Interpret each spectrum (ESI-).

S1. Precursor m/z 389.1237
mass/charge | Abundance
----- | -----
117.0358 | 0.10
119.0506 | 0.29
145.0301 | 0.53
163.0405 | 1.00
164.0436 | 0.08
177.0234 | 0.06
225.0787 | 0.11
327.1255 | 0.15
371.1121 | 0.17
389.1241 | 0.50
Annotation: Likely formula C20H22O8 ([M-H]-, ion C20H21O8-). Likely class: Cinnamic acids and derivatives. Estimated probability 0.99. CE 50.
Peak formulas, by exact mass: 119.0506 = C8H7O- | 145.0301 = C9H5O2- | 163.0405 = C9H7O3- | 389.1241 = C20H21O8- precursor
Candidates for C20H22O8 [M-H]-, with the chance of each: COc1cc(C(O)C(CO)OC(=O)C=Cc2ccc(O)cc2)cc(OC)c1O (in silico), p=0.09 | COc1cc(C(O)C(O)COC(=O)C=Cc2ccc(O)cc2)cc(OC)c1O (in silico), p=0.05 | none of these, p=0.86

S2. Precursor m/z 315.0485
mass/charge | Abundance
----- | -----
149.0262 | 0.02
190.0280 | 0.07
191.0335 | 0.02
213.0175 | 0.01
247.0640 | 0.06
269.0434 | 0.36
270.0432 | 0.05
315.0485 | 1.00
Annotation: Composition C14H12NaO7-; not identified further. Another ion of the same compound would help confirm this. Estimated probability 0.97. CE 50.
Peak formulas, by exact mass: 190.0280 = C10H6O4-• | 213.0175 = C10H6NaO4- | 269.0434 = C13H10NaO5- (CH2O2 lost) | 315.0485 = C14H12NaO7- precursor

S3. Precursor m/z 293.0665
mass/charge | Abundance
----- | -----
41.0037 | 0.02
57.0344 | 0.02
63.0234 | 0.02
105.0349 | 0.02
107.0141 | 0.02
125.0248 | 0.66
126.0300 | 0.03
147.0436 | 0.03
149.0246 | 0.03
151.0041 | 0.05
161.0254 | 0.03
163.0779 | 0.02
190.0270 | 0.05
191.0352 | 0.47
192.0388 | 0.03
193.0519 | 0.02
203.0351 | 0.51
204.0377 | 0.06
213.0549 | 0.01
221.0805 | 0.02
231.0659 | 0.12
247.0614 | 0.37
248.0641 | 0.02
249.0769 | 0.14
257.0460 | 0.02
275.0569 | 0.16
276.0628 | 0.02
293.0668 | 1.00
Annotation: Composition C14H13O7-; not identified further. Likely class: Benzopyrans. Estimated probability 1.00. CE 50.
Peak formulas, by exact mass: 125.0248 = C6H5O3- | 149.0246 = C8H5O3- | 161.0254 = C9H5O3- | 191.0352 = C10H7O4- | 203.0351 = C11H7O4- (C3H6O3 lost) | 231.0659 = C13H11O4- (CH2O3 lost) | 247.0614 = C13H11O5- (CH2O2 lost) | 249.0769 = C13H13O5- (CO2 lost) | 275.0569 = C14H11O6- (H2O lost) | 293.0668 = C14H13O7- precursor

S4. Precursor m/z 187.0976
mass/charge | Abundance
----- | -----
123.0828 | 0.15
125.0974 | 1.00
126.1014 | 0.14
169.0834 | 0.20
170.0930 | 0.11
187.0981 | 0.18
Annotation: Likely formula C9H16O4 ([M-H]-, ion C9H15O4-). Estimated probability 1.00. CE 50.
Peak formulas, by exact mass: 125.0974 = C8H13O- (CH2O3 lost) | 187.0981 = C9H15O4- precursor
Candidates for C9H16O4 [M-H]-, with the chance of each: Azelaic acid, O=C(O)CCCCCCCC(=O)O, p=0.16 | none of these, p=0.84

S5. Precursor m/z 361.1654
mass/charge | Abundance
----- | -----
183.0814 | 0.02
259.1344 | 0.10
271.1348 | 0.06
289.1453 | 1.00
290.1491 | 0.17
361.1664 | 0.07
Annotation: Composition C20H25O6-; not identified further. Estimated probability 0.97. CE 50.
Peak formulas, by exact mass: 259.1344 = C16H19O3- | 271.1348 = C17H19O3- (C3H6O3 lost) | 289.1453 = C17H21O4- (C3H4O2 lost) | 361.1664 = C20H25O6- precursor

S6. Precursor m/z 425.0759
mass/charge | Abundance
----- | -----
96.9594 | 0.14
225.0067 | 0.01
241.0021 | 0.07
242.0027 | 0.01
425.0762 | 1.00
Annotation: Likely formula C15H22O12S ([M-H]-, ion C15H21O12S-). Likely class: Organooxygen compounds. Estimated probability 0.98. CE 50.
Peak formulas, by exact mass: 96.9594 = HO4S- | 225.0067 = C6H9O7S- | 241.0021 = C6H9O8S- | 425.0762 = C15H21O12S- precursor
Candidates for C15H22O12S [M-H]-, with the chance of each: COc1cc(OC2OC(COS(=O)(=O)O)C(O)C(O)C2O)cc(OC)c1OC, p=0.31 | none of these, p=0.69

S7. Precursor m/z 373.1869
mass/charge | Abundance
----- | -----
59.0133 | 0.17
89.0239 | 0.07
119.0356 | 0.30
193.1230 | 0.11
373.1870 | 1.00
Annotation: Likely formula C18H30O8 ([M-H]-, ion C18H29O8-). Estimated probability 0.90. CE 50.
Peak formulas, by exact mass: 59.0133 = C2H3O2- | 89.0239 = C3H5O3- | 119.0356 = C4H7O4- | 193.1230 = C12H17O2- | 373.1870 = C18H29O8- precursor
Candidates for C18H30O8 [M-H]-, with the chance of each: CCC=CCC1C(CC(=O)O)CCC1OC1OC(CO)C(O)C(O)C1O, p=0.29 | CCCCC(OC1OC(CO)C(O)C(O)C1O)C1CCC=CC1C(=O)O, p=0.03 | CCC=CCC1CCCC(C(=O)O)C1OC1OC(CO)C(O)C(O)C1O, p=0.03 | none of these, p=0.65

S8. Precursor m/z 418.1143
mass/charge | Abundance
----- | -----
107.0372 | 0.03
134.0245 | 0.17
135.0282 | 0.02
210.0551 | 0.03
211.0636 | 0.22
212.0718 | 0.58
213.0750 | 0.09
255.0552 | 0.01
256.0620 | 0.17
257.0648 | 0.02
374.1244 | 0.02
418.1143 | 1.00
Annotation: Likely formula C20H21NO9 ([M-H]-, ion C20H20NO9-). Likely class: Benzene and substituted derivatives. Estimated probability 1.00. CE 50.
Peak formulas, by exact mass: 134.0245 = C7H4NO2- | 211.0636 = C13H9NO2-• | 212.0718 = C13H10NO2- | 256.0620 = C14H10NO4- | 418.1143 = C20H20NO9- precursor
Candidates for C20H21NO9 [M-H]-, with the chance of each: O=C(Nc1ccc(OC2OC(CO)C(O)C(O)C2O)cc1C(=O)O)c1ccccc1 (in silico), p=0.20 | O=C(Nc1ccc(OC2OC(CO)C(O)C(O)C2O)c(C(=O)O)c1)c1ccccc1 (in silico), p=0.03 | none of these, p=0.77
